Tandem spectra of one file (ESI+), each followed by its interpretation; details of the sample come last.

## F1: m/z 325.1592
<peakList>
<peak mz="91.054" int="21" ann="C7H7+"/>
<peak mz="105.034" int="60" ann="C7H5O+"/>
<peak mz="105.070" int="22" ann="C8H9+"/>
<peak mz="107.049" int="4" ann="C7H7O+"/>
<peak mz="117.070" int="100" ann="C9H9+"/>
<peak mz="193.101" int="7" ann="C15H13+ (C9H8O lost)"/>
<peak mz="205.101" int="74" ann="C16H13+ (C8H8O lost)"/>
<peak mz="207.081" int="9" ann="C15H11O+ (C9H10 lost)"/>
<peak mz="215.086" int="6" ann="C17H11+ (C7H10O lost)"/>
<peak mz="219.117" int="13" ann="C17H15+ (C7H6O lost)"/>
<peak mz="221.096" int="15" ann="C16H13O+ (C8H8 lost)"/>
<peak mz="229.102" int="22" ann="C18H13+ (C6H8O lost)"/>
<peak mz="233.097" int="5" ann="C17H13O+ (C7H8 lost)"/>
<peak mz="234.105" int="5"/>
<peak mz="247.112" int="17" ann="C18H15O+ (C6H6 lost)"/>
<peak mz="307.148" int="23" ann="C24H19+ (H2O lost)"/>
<peak mz="325.159" int="50" ann="C24H21O+ precursor"/>
</peakList>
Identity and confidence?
The ion is C24H21O+. Observed at 14.3 min.

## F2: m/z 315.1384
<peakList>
<peak mz="91.054" int="5" ann="C7H7+"/>
<peak mz="105.034" int="100" ann="C7H5O+"/>
<peak mz="115.055" int="4" ann="C9H7+"/>
<peak mz="117.070" int="21" ann="C9H9+ (C13H10O2 lost)"/>
<peak mz="167.086" int="19" ann="C13H11+ (C9H8O2 lost)"/>
<peak mz="191.086" int="8" ann="C15H11+ (C7H8O2 lost)"/>
<peak mz="193.101" int="28" ann="C15H13+ (C7H6O2 lost)"/>
<peak mz="195.081" int="9" ann="C14H11O+ (C8H8O lost)"/>
<peak mz="219.081" int="15" ann="C16H11O+ (C6H8O lost)"/>
<peak mz="237.091" int="7" ann="C16H13O2+ (C6H6 lost)"/>
<peak mz="269.133" int="7" ann="C21H17+ (CH2O2 lost)"/>
<peak mz="297.128" int="62" ann="C22H17O+ (H2O lost)"/>
<peak mz="315.139" int="35" ann="C22H19O2+ precursor"/>
</peakList>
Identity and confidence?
Likely formula C22H18O2 ([M+H]+, ion C22H19O2+). Observed at 12.7 min.
Structure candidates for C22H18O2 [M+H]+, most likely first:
1,2,4-triphenylbutane-1,4-dione, O=C(CC(C(=O)c1ccccc1)c1ccccc1)c1ccccc1: 0.46
other: 0.54

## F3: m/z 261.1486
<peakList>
<peak mz="93.070" int="6" ann="C7H9+ (C9H12O3 lost)"/>
<peak mz="135.081" int="8" ann="C9H11O+ (C7H10O2 lost)"/>
<peak mz="139.076" int="9"/>
<peak mz="145.065" int="5"/>
<peak mz="149.060" int="10" ann="C9H9O2+ (C7H12O lost)"/>
<peak mz="159.081" int="9" ann="C11H11O+ (C5H10O2 lost)"/>
<peak mz="161.096" int="4" ann="C11H13O+ (C5H8O2 lost)"/>
<peak mz="173.096" int="11" ann="C12H13O+ (C4H8O2 lost)"/>
<peak mz="175.112" int="5" ann="C12H15O+ (C4H6O2 lost)"/>
<peak mz="177.091" int="5" ann="C11H13O2+ (C5H8O lost)"/>
<peak mz="187.112" int="22" ann="C13H15O+ (C3H6O2 lost)"/>
<peak mz="189.091" int="5" ann="C12H13O2+ (C4H8O lost)"/>
<peak mz="201.128" int="21" ann="C14H17O+ (C2H4O2 lost)"/>
<peak mz="205.086" int="8" ann="C12H13O3+ (C4H8 lost)"/>
<peak mz="215.143" int="100" ann="C15H19O+ (CH2O2 lost)"/>
<peak mz="233.154" int="5" ann="C15H21O2+ (CO lost)"/>
<peak mz="243.138" int="72" ann="C16H19O2+ (H2O lost)"/>
<peak mz="261.151" int="26" ann="C16H21O3+ precursor"/>
</peakList>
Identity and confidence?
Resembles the [M+H-H2O]+ spectrum of parthenolide (C=C1C(=O)OC2C1CCC(C)=CCCC1(C)OC21, m/z 231.1380); the precursor differs by +CH2O. That gives C16H21O3+. The formula is firmer than the structure. Observed at 11.0 min.

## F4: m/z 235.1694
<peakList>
<peak mz="91.054" int="4" ann="C7H7+ (C8H16O2 lost)"/>
<peak mz="95.086" int="5" ann="C7H11+ (C8H12O2 lost)"/>
<peak mz="97.101" int="5" ann="C7H13+ (C8H10O2 lost)"/>
<peak mz="105.034" int="8" ann="C7H5O+ (C8H18O lost)"/>
<peak mz="109.101" int="4" ann="C8H13+ (C7H10O2 lost)"/>
<peak mz="123.044" int="4" ann="C7H7O2+ (C8H16 lost)"/>
<peak mz="135.080" int="4" ann="C9H11O+ (C6H12O lost)"/>
<peak mz="137.060" int="5" ann="C8H9O2+ (C7H14 lost)"/>
<peak mz="147.081" int="3" ann="C10H11O+ (C5H12O lost)"/>
<peak mz="151.076" int="18" ann="C9H11O2+ (C6H12 lost)"/>
<peak mz="161.096" int="5" ann="C11H13O+ (C4H10O lost)"/>
<peak mz="165.091" int="20" ann="C10H13O2+ (C5H10 lost)"/>
<peak mz="175.112" int="4" ann="C12H15O+ (C3H8O lost)"/>
<peak mz="179.107" int="15" ann="C11H15O2+ (C4H8 lost)"/>
<peak mz="193.122" int="5" ann="C12H17O2+ (C3H6 lost)"/>
<peak mz="207.175" int="4" ann="C14H23O+ (CO lost)"/>
<peak mz="217.159" int="9" ann="C15H21O+ (H2O lost)"/>
<peak mz="235.169" int="100" ann="C15H23O2+ precursor"/>
</peakList>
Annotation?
Likely formula C15H22O2 ([M+H]+, ion C15H23O2+). Likely class: Organooxygen compounds. Observed at 16.3 min.

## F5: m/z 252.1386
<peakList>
<peak mz="117.070" int="60" ann="C9H9+ (C8H9NO lost)"/>
<peak mz="220.112" int="94" ann="C16H14N+ (CH4O lost)"/>
<peak mz="252.139" int="100" ann="C17H18NO+ precursor"/>
</peakList>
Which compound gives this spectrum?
The ion is C17H18NO+. Observed at 10.2 min.

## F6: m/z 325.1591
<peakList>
<peak mz="91.054" int="15" ann="C7H7+"/>
<peak mz="105.034" int="76" ann="C7H5O+"/>
<peak mz="105.070" int="18" ann="C8H9+"/>
<peak mz="117.070" int="12" ann="C9H9+"/>
<peak mz="121.065" int="10" ann="C8H9O+"/>
<peak mz="193.101" int="4" ann="C15H13+ (C9H8O lost)"/>
<peak mz="205.101" int="100" ann="C16H13+ (C8H8O lost)"/>
<peak mz="219.117" int="5" ann="C17H15+ (C7H6O lost)"/>
<peak mz="221.096" int="6" ann="C16H13O+ (C8H8 lost)"/>
<peak mz="229.101" int="11" ann="C18H13+ (C6H8O lost)"/>
<peak mz="232.112" int="6"/>
<peak mz="234.104" int="8"/>
<peak mz="247.112" int="6" ann="C18H15O+ (C6H6 lost)"/>
<peak mz="307.148" int="9" ann="C24H19+ (H2O lost)"/>
<peak mz="325.157" int="25" ann="C24H21O+ precursor"/>
</peakList>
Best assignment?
The ion is C24H21O+. Observed at 16.4 min.

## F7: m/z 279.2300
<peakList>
<peak mz="105.034" int="7" ann="C7H5O+ (C11H26O lost)"/>
<peak mz="109.101" int="5" ann="C8H13+ (C10H18O2 lost)"/>
<peak mz="117.070" int="4" ann="C9H9+ (C9H22O2 lost)"/>
<peak mz="121.101" int="4" ann="C9H13+ (C9H18O2 lost)"/>
<peak mz="123.117" int="3" ann="C9H15+ (C9H16O2 lost)"/>
<peak mz="137.096" int="12" ann="C9H13O+ (C9H18O lost)"/>
<peak mz="139.112" int="5" ann="C9H15O+ (C9H16O lost)"/>
<peak mz="142.039" int="7"/>
<peak mz="143.047" int="8"/>
<peak mz="149.023" int="8"/>
<peak mz="151.112" int="4" ann="C10H15O+ (C8H16O lost)"/>
<peak mz="157.101" int="4"/>
<peak mz="193.159" int="4" ann="C13H21O+ (C5H10O lost)"/>
<peak mz="219.175" int="3" ann="C15H23O+ (C3H8O lost)"/>
<peak mz="243.211" int="3" ann="C18H27+ (2 H2O lost)"/>
<peak mz="247.073" int="11"/>
<peak mz="261.222" int="13" ann="C18H29O+ (H2O lost)"/>
<peak mz="279.232" int="100" ann="C18H31O2+ precursor"/>
</peakList>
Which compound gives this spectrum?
The ion is C18H31O2+. Observed at 12.1 min.

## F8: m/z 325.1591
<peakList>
<peak mz="91.054" int="26" ann="C7H7+"/>
<peak mz="103.054" int="5" ann="C8H7+"/>
<peak mz="105.034" int="29" ann="C7H5O+"/>
<peak mz="105.070" int="20" ann="C8H9+"/>
<peak mz="117.070" int="100" ann="C9H9+"/>
<peak mz="121.065" int="17" ann="C8H9O+"/>
<peak mz="193.101" int="6" ann="C15H13+ (C9H8O lost)"/>
<peak mz="205.101" int="98" ann="C16H13+ (C8H8O lost)"/>
<peak mz="207.081" int="12" ann="C15H11O+ (C9H10 lost)"/>
<peak mz="215.086" int="7" ann="C17H11+ (C7H10O lost)"/>
<peak mz="219.117" int="13" ann="C17H15+ (C7H6O lost)"/>
<peak mz="221.096" int="11" ann="C16H13O+ (C8H8 lost)"/>
<peak mz="229.102" int="22" ann="C18H13+ (C6H8O lost)"/>
<peak mz="233.096" int="5" ann="C17H13O+ (C7H8 lost)"/>
<peak mz="234.104" int="7"/>
<peak mz="247.112" int="16" ann="C18H15O+ (C6H6 lost)"/>
<peak mz="307.148" int="17" ann="C24H19+ (H2O lost)"/>
<peak mz="325.159" int="32" ann="C24H21O+ precursor"/>
</peakList>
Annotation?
The ion is C24H21O+. Observed at 15.3 min.

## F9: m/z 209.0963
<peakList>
<peak mz="91.054" int="17" ann="C7H7+ (C8H6O lost)"/>
<peak mz="92.058" int="6"/>
<peak mz="93.061" int="1"/>
<peak mz="97.065" int="1"/>
<peak mz="103.054" int="3" ann="C8H7+ (C7H6O lost)"/>
<peak mz="105.034" int="6" ann="C7H5O+ (C8H8 lost)"/>
<peak mz="107.049" int="2" ann="C7H7O+ (C8H6 lost)"/>
<peak mz="115.054" int="13" ann="C9H7+ (C6H6O lost)"/>
<peak mz="129.070" int="3" ann="C10H9+ (C5H4O lost)"/>
<peak mz="130.073" int="4"/>
<peak mz="131.049" int="27" ann="C9H7O+ (C6H6 lost)"/>
<peak mz="166.078" int="2"/>
<peak mz="181.101" int="8" ann="C14H13+ (CO lost)"/>
<peak mz="191.086" int="4" ann="C15H11+ (H2O lost)"/>
<peak mz="194.073" int="3" ann="C14H10O+•"/>
<peak mz="209.096" int="100" ann="C15H13O+ precursor"/>
</peakList>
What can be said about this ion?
The ion is C15H13O+. Observed at 16.2 min.

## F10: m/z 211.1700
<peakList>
<peak mz="91.054" int="45" ann="C7H7+ (C6H16O2 lost)"/>
<peak mz="95.086" int="7" ann="C7H11+ (C6H12O2 lost)"/>
<peak mz="97.101" int="4" ann="C7H13+ (C6H10O2 lost)"/>
<peak mz="105.034" int="5"/>
<peak mz="105.070" int="5" ann="C8H9+ (C5H14O2 lost)"/>
<peak mz="106.037" int="4"/>
<peak mz="109.065" int="4" ann="C7H9O+ (C6H14O lost)"/>
<peak mz="109.101" int="17" ann="C8H13+ (C5H10O2 lost)"/>
<peak mz="123.081" int="4" ann="C8H11O+ (C5H12O lost)"/>
<peak mz="123.117" int="8" ann="C9H15+ (C4H8O2 lost)"/>
<peak mz="127.075" int="14" ann="C7H11O2+ (C6H12 lost)"/>
<peak mz="131.049" int="16"/>
<peak mz="132.053" int="30"/>
<peak mz="133.056" int="6"/>
<peak mz="137.096" int="3" ann="C9H13O+ (C4H10O lost)"/>
<peak mz="141.091" int="3" ann="C8H13O2+ (C5H10 lost)"/>
<peak mz="165.164" int="16" ann="C12H21+ (CH2O2 lost)"/>
<peak mz="211.169" int="100" ann="C13H23O2+ precursor"/>
</peakList>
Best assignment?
Likely formula C13H22O2 ([M+H]+, ion C13H23O2+). Observed at 12.4 min.
Structure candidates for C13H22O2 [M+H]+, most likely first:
2-heptyl-3,4-dimethyl-2H-furan-5-one, CCCCCCCC1OC(=O)C(C)=C1C: 0.18
5-methyl-3-(5-methylheptyl)furan-2(5H)-one, CCC(C)CCCCC1=CC(C)OC1=O: 0.07
other: 0.75

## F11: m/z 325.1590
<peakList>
<peak mz="91.054" int="14" ann="C7H7+"/>
<peak mz="105.034" int="100" ann="C7H5O+"/>
<peak mz="105.070" int="19" ann="C8H9+"/>
<peak mz="107.049" int="5" ann="C7H7O+"/>
<peak mz="193.101" int="4" ann="C15H13+ (C9H8O lost)"/>
<peak mz="205.101" int="35" ann="C16H13+ (C8H8O lost)"/>
<peak mz="219.117" int="10" ann="C17H15+ (C7H6O lost)"/>
<peak mz="221.096" int="13" ann="C16H13O+ (C8H8 lost)"/>
<peak mz="229.101" int="9" ann="C18H13+ (C6H8O lost)"/>
<peak mz="232.112" int="11"/>
<peak mz="233.119" int="8"/>
<peak mz="234.105" int="7"/>
<peak mz="246.100" int="5"/>
<peak mz="247.112" int="26" ann="C18H15O+ (C6H6 lost)"/>
<peak mz="307.148" int="10" ann="C24H19+ (H2O lost)"/>
<peak mz="325.158" int="53" ann="C24H21O+ precursor"/>
</peakList>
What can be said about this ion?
The ion is C24H21O+. Observed at 17.4 min.

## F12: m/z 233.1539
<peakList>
<peak mz="91.054" int="2" ann="C7H7+ (C8H14O2 lost)"/>
<peak mz="105.034" int="1" ann="C7H5O+ (C8H16O lost)"/>
<peak mz="117.070" int="1" ann="C9H9+ (C6H12O2 lost)"/>
<peak mz="129.070" int="1" ann="C10H9+ (C5H12O2 lost)"/>
<peak mz="135.080" int="3" ann="C9H11O+ (C6H10O lost)"/>
<peak mz="149.060" int="4" ann="C9H9O2+ (C6H12 lost)"/>
<peak mz="155.086" int="1" ann="C12H11+ (C3H10O2 lost)"/>
<peak mz="159.081" int="1" ann="C11H11O+ (C4H10O lost)"/>
<peak mz="163.075" int="1" ann="C10H11O2+ (C5H10 lost)"/>
<peak mz="163.112" int="1" ann="C11H15O+ (C4H6O lost)"/>
<peak mz="177.091" int="1" ann="C11H13O2+ (C4H8 lost)"/>
<peak mz="187.112" int="1" ann="C13H15O+ (C2H6O lost)"/>
<peak mz="187.148" int="1" ann="C14H19+ (CH2O2 lost)"/>
<peak mz="191.107" int="2" ann="C12H15O2+ (C3H6 lost)"/>
<peak mz="205.101" int="2"/>
<peak mz="205.122" int="4" ann="C13H17O2+ (C2H4 lost)"/>
<peak mz="215.143" int="5" ann="C15H19O+ (H2O lost)"/>
<peak mz="233.154" int="100" ann="C15H21O2+ precursor"/>
</peakList>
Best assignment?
The ion is C15H21O2+. Observed at 11.9 min.

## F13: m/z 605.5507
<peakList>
<peak mz="93.070" int="7" ann="C7H9+"/>
<peak mz="95.086" int="61" ann="C7H11+"/>
<peak mz="97.101" int="32" ann="C7H13+"/>
<peak mz="107.086" int="8" ann="C8H11+"/>
<peak mz="109.101" int="43" ann="C8H13+"/>
<peak mz="111.117" int="18" ann="C8H15+"/>
<peak mz="121.101" int="23" ann="C9H13+"/>
<peak mz="123.117" int="21" ann="C9H15+"/>
<peak mz="135.117" int="24" ann="C10H15+"/>
<peak mz="137.132" int="8" ann="C10H17+"/>
<peak mz="149.133" int="11" ann="C11H17+"/>
<peak mz="151.149" int="6" ann="C11H19+"/>
<peak mz="153.127" int="5" ann="C10H17O+"/>
<peak mz="163.148" int="6" ann="C12H19+"/>
<peak mz="247.242" int="10" ann="C18H31+"/>
<peak mz="265.253" int="23" ann="C18H33O+"/>
<peak mz="267.269" int="10" ann="C18H35O+"/>
<peak mz="605.550" int="100" ann="C39H73O4+ precursor"/>
</peakList>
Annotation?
The ion is C39H73O4+. Likely class: Glycerolipids. Observed at 15.5 min.

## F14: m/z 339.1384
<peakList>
<peak mz="105.034" int="100" ann="C7H5O+"/>
<peak mz="217.100" int="8" ann="C17H13+ (C7H6O2 lost)"/>
<peak mz="219.080" int="26" ann="C16H11O+ (C8H8O lost)"/>
<peak mz="233.096" int="6" ann="C17H13O+ (C7H6O lost)"/>
<peak mz="261.091" int="41" ann="C18H13O2+ (C6H6 lost)"/>
<peak mz="279.102" int="50"/>
<peak mz="321.128" int="5" ann="C24H17O+ (H2O lost)"/>
<peak mz="322.159" int="4"/>
<peak mz="339.138" int="47" ann="C24H19O2+ precursor"/>
</peakList>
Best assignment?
The ion is C24H19O2+. Observed at 10.5 min.

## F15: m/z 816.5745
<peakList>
<peak mz="95.086" int="8" ann="C7H11+"/>
<peak mz="111.117" int="7" ann="C8H15+"/>
<peak mz="167.807" int="7"/>
<peak mz="184.074" int="29"/>
<peak mz="207.999" int="14"/>
<peak mz="257.965" int="7" ann="C4H5NO10P+"/>
<peak mz="327.086" int="7"/>
<peak mz="327.725" int="6"/>
<peak mz="336.319" int="6"/>
<peak mz="341.307" int="9"/>
<peak mz="362.888" int="8"/>
<peak mz="366.346" int="6"/>
<peak mz="445.516" int="6"/>
<peak mz="447.798" int="8"/>
<peak mz="571.371" int="6"/>
<peak mz="582.726" int="7"/>
<peak mz="631.567" int="100" ann="C41H75O4+ (C3H8NO6P lost)"/>
<peak mz="729.482" int="10"/>
</peakList>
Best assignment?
phosphatidylserine; PS 38:2; C44H82NO10P; [M+H]+. Observed at 17.2 min.

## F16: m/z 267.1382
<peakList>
<peak mz="91.054" int="9" ann="C7H7+ (C11H12O2 lost)"/>
<peak mz="105.034" int="100" ann="C7H5O+ (C11H14O lost)"/>
<peak mz="105.070" int="10" ann="C8H9+ (C10H10O2 lost)"/>
<peak mz="107.049" int="18" ann="C7H7O+ (C11H12O lost)"/>
<peak mz="117.070" int="35" ann="C9H9+ (C9H10O2 lost)"/>
<peak mz="129.070" int="27" ann="C10H9+ (C8H10O2 lost)"/>
<peak mz="133.065" int="15" ann="C9H9O+ (C9H10O lost)"/>
<peak mz="143.085" int="5" ann="C11H11+ (C7H8O2 lost)"/>
<peak mz="145.065" int="21" ann="C10H9O+ (C8H10O lost)"/>
<peak mz="147.044" int="12" ann="C9H7O2+ (C9H12 lost)"/>
<peak mz="147.081" int="41" ann="C10H11O+ (C8H8O lost)"/>
<peak mz="161.096" int="14" ann="C11H13O+ (C7H6O lost)"/>
<peak mz="163.076" int="46" ann="C10H11O2+ (C8H8 lost)"/>
<peak mz="207.081" int="8" ann="C15H11O+ (C3H8O lost)"/>
<peak mz="211.076" int="6" ann="C14H11O2+ (C4H8 lost)"/>
<peak mz="216.093" int="5"/>
<peak mz="231.117" int="20" ann="C18H15+ (2 H2O lost)"/>
<peak mz="249.129" int="6"/>
</peakList>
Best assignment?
The ion is C18H19O2+. Observed at 11.3 min.

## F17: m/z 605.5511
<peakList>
<peak mz="93.070" int="16" ann="C7H9+"/>
<peak mz="95.086" int="100" ann="C7H11+"/>
<peak mz="97.101" int="48" ann="C7H13+"/>
<peak mz="107.086" int="15" ann="C8H11+"/>
<peak mz="109.101" int="64" ann="C8H13+"/>
<peak mz="111.117" int="24" ann="C8H15+"/>
<peak mz="121.101" int="36" ann="C9H13+"/>
<peak mz="123.117" int="27" ann="C9H15+"/>
<peak mz="135.081" int="15" ann="C9H11O+"/>
<peak mz="135.117" int="36" ann="C10H15+"/>
<peak mz="136.084" int="6"/>
<peak mz="137.132" int="12" ann="C10H17+"/>
<peak mz="149.132" int="15" ann="C11H17+"/>
<peak mz="151.148" int="5" ann="C11H19+"/>
<peak mz="163.149" int="5" ann="C12H19+"/>
<peak mz="247.242" int="10" ann="C18H31+"/>
<peak mz="265.253" int="11" ann="C18H33O+"/>
<peak mz="605.551" int="24" ann="C39H73O4+ precursor"/>
</peakList>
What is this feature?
The ion is C39H73O4+. Likely class: Glycerolipids. Observed at 12.3 min.

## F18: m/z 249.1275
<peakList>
<peak mz="91.054" int="100" ann="C7H7+ (C11H10O lost)"/>
<peak mz="105.034" int="63" ann="C7H5O+ (C11H12 lost)"/>
<peak mz="105.070" int="28" ann="C8H9+ (C10H8O lost)"/>
<peak mz="129.070" int="21" ann="C10H9+ (C8H8O lost)"/>
<peak mz="131.049" int="10" ann="C9H7O+ (C9H10 lost)"/>
<peak mz="135.081" int="12" ann="C9H11O+ (C9H6 lost)"/>
<peak mz="143.086" int="30" ann="C11H11+ (C7H6O lost)"/>
<peak mz="151.076" int="10"/>
<peak mz="171.044" int="18"/>
<peak mz="171.081" int="30" ann="C12H11O+ (C6H6 lost)"/>
<peak mz="175.112" int="9"/>
<peak mz="203.086" int="14" ann="C16H11+ (C2H6O lost)"/>
<peak mz="205.101" int="25" ann="C16H13+ (C2H4O lost)"/>
<peak mz="207.117" int="8" ann="C16H15+ (C2H2O lost)"/>
<peak mz="216.094" int="56" ann="C17H12+•"/>
<peak mz="221.096" int="8" ann="C16H13O+ (C2H4 lost)"/>
<peak mz="231.117" int="82" ann="C18H15+ (H2O lost)"/>
<peak mz="249.128" int="62" ann="C18H17O+ precursor"/>
</peakList>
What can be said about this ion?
Likely formula C18H16O ([M+H]+, ion C18H17O+). Observed at 13.0 min.

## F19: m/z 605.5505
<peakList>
<peak mz="93.070" int="5" ann="C7H9+"/>
<peak mz="95.086" int="40" ann="C7H11+"/>
<peak mz="97.101" int="23" ann="C7H13+"/>
<peak mz="107.086" int="4" ann="C8H11+"/>
<peak mz="109.101" int="28" ann="C8H13+"/>
<peak mz="111.117" int="13" ann="C8H15+"/>
<peak mz="121.101" int="16" ann="C9H13+"/>
<peak mz="123.117" int="15" ann="C9H15+"/>
<peak mz="135.117" int="18" ann="C10H15+"/>
<peak mz="137.133" int="7" ann="C10H17+"/>
<peak mz="149.133" int="8" ann="C11H17+"/>
<peak mz="151.148" int="5" ann="C11H19+"/>
<peak mz="163.149" int="3" ann="C12H19+"/>
<peak mz="165.164" int="3" ann="C12H21+"/>
<peak mz="247.242" int="8" ann="C18H31+"/>
<peak mz="265.253" int="18" ann="C18H33O+"/>
<peak mz="267.268" int="8" ann="C18H35O+"/>
<peak mz="605.551" int="100" ann="C39H73O4+ precursor"/>
</peakList>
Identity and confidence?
The ion is C39H73O4+. Likely class: Glycerolipids. Observed at 14.3 min.

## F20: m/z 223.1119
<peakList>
<peak mz="91.054" int="5" ann="C7H7+ (C9H8O lost)"/>
<peak mz="105.034" int="100" ann="C7H5O+ (C9H10 lost)"/>
<peak mz="117.070" int="4" ann="C9H9+ (C7H6O lost)"/>
<peak mz="129.070" int="26" ann="C10H9+ (C6H6O lost)"/>
<peak mz="145.065" int="33" ann="C10H9O+ (C6H6 lost)"/>
<peak mz="205.101" int="11" ann="C16H13+ (H2O lost)"/>
<peak mz="223.112" int="75" ann="C16H15O+ precursor"/>
</peakList>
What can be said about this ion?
Likely formula C16H14O ([M+H]+, ion C16H15O+). Observed at 12.3 min.

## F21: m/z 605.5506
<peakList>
<peak mz="95.086" int="39" ann="C7H11+"/>
<peak mz="97.101" int="22" ann="C7H13+"/>
<peak mz="109.101" int="26" ann="C8H13+"/>
<peak mz="111.117" int="12" ann="C8H15+"/>
<peak mz="121.101" int="16" ann="C9H13+"/>
<peak mz="123.117" int="14" ann="C9H15+"/>
<peak mz="135.081" int="14" ann="C9H11O+"/>
<peak mz="135.117" int="14" ann="C10H15+"/>
<peak mz="137.133" int="6" ann="C10H17+"/>
<peak mz="149.133" int="7" ann="C11H17+"/>
<peak mz="151.148" int="5" ann="C11H19+"/>
<peak mz="187.097" int="9" ann="C9H15O4+"/>
<peak mz="201.112" int="10" ann="C10H17O4+"/>
<peak mz="247.242" int="8" ann="C18H31+"/>
<peak mz="265.253" int="18" ann="C18H33O+"/>
<peak mz="267.269" int="8" ann="C18H35O+"/>
<peak mz="388.206" int="5"/>
<peak mz="605.551" int="100" ann="C39H73O4+ precursor"/>
</peakList>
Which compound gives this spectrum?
The ion is C39H73O4+. Likely class: Glycerolipids. Observed at 11.0 min.

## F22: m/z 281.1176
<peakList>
<peak mz="105.034" int="100" ann="C7H5O+ (C11H12O2 lost)"/>
<peak mz="147.044" int="13" ann="C9H7O2+ (C9H10O lost)"/>
<peak mz="161.060" int="27" ann="C10H9O2+ (C8H8O lost)"/>
</peakList>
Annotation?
The ion is C18H17O3+. Observed at 10.0 min.

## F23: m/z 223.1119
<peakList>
<peak mz="105.034" int="100" ann="C7H5O+ (C9H10 lost)"/>
<peak mz="145.065" int="14" ann="C10H9O+ (C6H6 lost)"/>
<peak mz="205.101" int="7" ann="C16H13+ (H2O lost)"/>
<peak mz="223.112" int="40" ann="C16H15O+ precursor"/>
</peakList>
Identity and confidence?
Likely formula C16H14O ([M+H]+, ion C16H15O+). Observed at 17.1 min.

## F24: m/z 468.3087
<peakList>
<peak mz="104.107" int="53" ann="C5H14NO+"/>
<peak mz="184.073" int="100" ann="C5H15NO4P+"/>
<peak mz="450.298" int="10" ann="C22H45NO6P+ (H2O lost)"/>
<peak mz="468.309" int="24" ann="C22H47NO7P+ precursor"/>
</peakList>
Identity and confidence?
LPC 14:0, C22H46NO7P, [M+H]+; lysophosphatidylcholine by its class-specific fragments. Observed at 16.1 min.

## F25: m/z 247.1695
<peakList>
<peak mz="125.096" int="5" ann="C8H13O+ (C8H10O lost)"/>
<peak mz="135.081" int="2" ann="C9H11O+ (C7H12O lost)"/>
<peak mz="149.060" int="6" ann="C9H9O2+ (C7H14 lost)"/>
<peak mz="149.096" int="4" ann="C10H13O+ (C6H10O lost)"/>
<peak mz="163.076" int="2" ann="C10H11O2+ (C6H12 lost)"/>
<peak mz="173.096" int="2" ann="C12H13O+ (C4H10O lost)"/>
<peak mz="175.112" int="3" ann="C12H15O+ (C4H8O lost)"/>
<peak mz="177.091" int="45" ann="C11H13O2+ (C5H10 lost)"/>
<peak mz="191.107" int="11" ann="C12H15O2+ (C4H8 lost)"/>
<peak mz="201.128" int="5" ann="C14H17O+ (C2H6O lost)"/>
<peak mz="203.143" int="5" ann="C14H19O+ (C2H4O lost)"/>
<peak mz="229.159" int="15" ann="C16H21O+ (H2O lost)"/>
<peak mz="247.169" int="100" ann="C16H23O2+ precursor"/>
</peakList>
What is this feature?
The ion is C16H23O2+. Observed at 13.5 min.

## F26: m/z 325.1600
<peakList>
<peak mz="91.054" int="19" ann="C7H7+"/>
<peak mz="105.034" int="76" ann="C7H5O+"/>
<peak mz="105.070" int="31" ann="C8H9+"/>
<peak mz="107.049" int="11" ann="C7H7O+"/>
<peak mz="117.070" int="42" ann="C9H9+"/>
<peak mz="167.086" int="4" ann="C13H11+ (C11H10O lost)"/>
<peak mz="193.101" int="12" ann="C15H13+ (C9H8O lost)"/>
<peak mz="205.101" int="100" ann="C16H13+ (C8H8O lost)"/>
<peak mz="207.080" int="4" ann="C15H11O+ (C9H10 lost)"/>
<peak mz="215.086" int="5" ann="C17H11+ (C7H10O lost)"/>
<peak mz="219.117" int="24" ann="C17H15+ (C7H6O lost)"/>
<peak mz="221.096" int="39" ann="C16H13O+ (C8H8 lost)"/>
<peak mz="229.101" int="18" ann="C18H13+ (C6H8O lost)"/>
<peak mz="233.096" int="5" ann="C17H13O+ (C7H8 lost)"/>
<peak mz="234.104" int="4"/>
<peak mz="247.112" int="15" ann="C18H15O+ (C6H6 lost)"/>
<peak mz="307.148" int="19" ann="C24H19+ (H2O lost)"/>
<peak mz="325.159" int="58" ann="C24H21O+ precursor"/>
</peakList>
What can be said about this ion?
The ion is C24H21O+. Observed at 13.3 min.

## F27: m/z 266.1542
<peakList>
<peak mz="115.054" int="6" ann="C9H7+ (C9H13NO lost)"/>
<peak mz="130.065" int="8" ann="C9H8N+ (C9H12O lost)"/>
<peak mz="131.086" int="18" ann="C10H11+ (C8H9NO lost)"/>
<peak mz="147.081" int="100" ann="C10H11O+ (C8H9N lost)"/>
<peak mz="234.128" int="12" ann="C17H16N+ (CH4O lost)"/>
<peak mz="266.155" int="9" ann="C18H20NO+ precursor"/>
</peakList>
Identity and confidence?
The ion is C18H20NO+. Observed at 13.1 min.

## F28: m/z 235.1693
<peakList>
<peak mz="91.054" int="1" ann="C7H7+ (C8H16O2 lost)"/>
<peak mz="95.086" int="3" ann="C7H11+ (C8H12O2 lost)"/>
<peak mz="97.101" int="2" ann="C7H13+ (C8H10O2 lost)"/>
<peak mz="105.034" int="4" ann="C7H5O+ (C8H18O lost)"/>
<peak mz="109.101" int="2" ann="C8H13+ (C7H10O2 lost)"/>
<peak mz="123.044" int="2" ann="C7H7O2+ (C8H16 lost)"/>
<peak mz="123.117" int="2" ann="C9H15+ (C6H8O2 lost)"/>
<peak mz="135.081" int="3" ann="C9H11O+ (C6H12O lost)"/>
<peak mz="137.060" int="5" ann="C8H9O2+ (C7H14 lost)"/>
<peak mz="147.081" int="10" ann="C10H11O+ (C5H12O lost)"/>
<peak mz="151.076" int="14" ann="C9H11O2+ (C6H12 lost)"/>
<peak mz="161.096" int="2" ann="C11H13O+ (C4H10O lost)"/>
<peak mz="165.091" int="20" ann="C10H13O2+ (C5H10 lost)"/>
<peak mz="175.112" int="2" ann="C12H15O+ (C3H8O lost)"/>
<peak mz="179.107" int="6" ann="C11H15O2+ (C4H8 lost)"/>
<peak mz="193.123" int="2" ann="C12H17O2+ (C3H6 lost)"/>
<peak mz="217.159" int="4" ann="C15H21O+ (H2O lost)"/>
<peak mz="235.169" int="100" ann="C15H23O2+ precursor"/>
</peakList>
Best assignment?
Likely formula C15H22O2 ([M+H]+, ion C15H23O2+). Likely class: Organooxygen compounds. Observed at 17.3 min.

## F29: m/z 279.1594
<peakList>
<peak mz="91.054" int="15" ann="C7H7+ (C9H16O4 lost)"/>
<peak mz="95.086" int="42" ann="C7H11+ (C9H12O4 lost)"/>
<peak mz="105.034" int="41" ann="C7H5O+ (C9H18O3 lost)"/>
<peak mz="107.086" int="16" ann="C8H11+ (C8H12O4 lost)"/>
<peak mz="109.101" int="47" ann="C8H13+ (C8H10O4 lost)"/>
<peak mz="117.070" int="40" ann="C9H9+ (C7H14O4 lost)"/>
<peak mz="121.101" int="32" ann="C9H13+ (C7H10O4 lost)"/>
<peak mz="123.117" int="35" ann="C9H15+ (C7H8O4 lost)"/>
<peak mz="135.117" int="19" ann="C10H15+ (C6H8O4 lost)"/>
<peak mz="137.096" int="34" ann="C9H13O+ (C7H10O3 lost)"/>
<peak mz="149.024" int="100" ann="C8H5O3+ (C8H18O lost)"/>
<peak mz="149.060" int="18" ann="C9H9O2+ (C7H14O2 lost)"/>
<peak mz="159.044" int="16"/>
<peak mz="161.060" int="25" ann="C10H9O2+ (C6H14O2 lost)"/>
<peak mz="161.096" int="17" ann="C11H13O+ (C5H10O3 lost)"/>
<peak mz="205.122" int="16" ann="C13H17O2+ (C3H6O2 lost)"/>
<peak mz="223.133" int="88" ann="C13H19O3+ (C3H4O lost)"/>
<peak mz="261.221" int="31"/>
</peakList>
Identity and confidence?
Likely formula C16H22O4 ([M+H]+, ion C16H23O4+). Observed at 13.1 min.
Structure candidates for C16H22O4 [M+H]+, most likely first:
Dibutyl phthalate, CCCCOC(=O)c1ccccc1C(=O)OCCCC: 0.14
8-acetyloxy-8-phenyloctanoic acid, CC(=O)OC(CCCCCCC(=O)O)c1ccccc1: 0.03
other: 0.83

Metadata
Source: Homo sapiens
Instrument: LTQ Orbitrap Velos
Preparation in this study: MPLEx chloroform/methanol extraction of cells; lipid (organic) phase dried and analysed by reversed-phase LC-MS/MS on LTQ Orbitrap Velos, positive mode, HSS T3 column.
Study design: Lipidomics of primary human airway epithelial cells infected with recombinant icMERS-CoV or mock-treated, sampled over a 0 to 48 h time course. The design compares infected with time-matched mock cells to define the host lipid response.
Run details: treatment: icMERS-CoV infection; material: primary human airway epithelial cells; time: 36 h; extract: MPLEx chloroform/methanol, lipid phase; method: lipidomics, positive mode, LC-MS/MS, LTQ Orbitrap Velos
Title: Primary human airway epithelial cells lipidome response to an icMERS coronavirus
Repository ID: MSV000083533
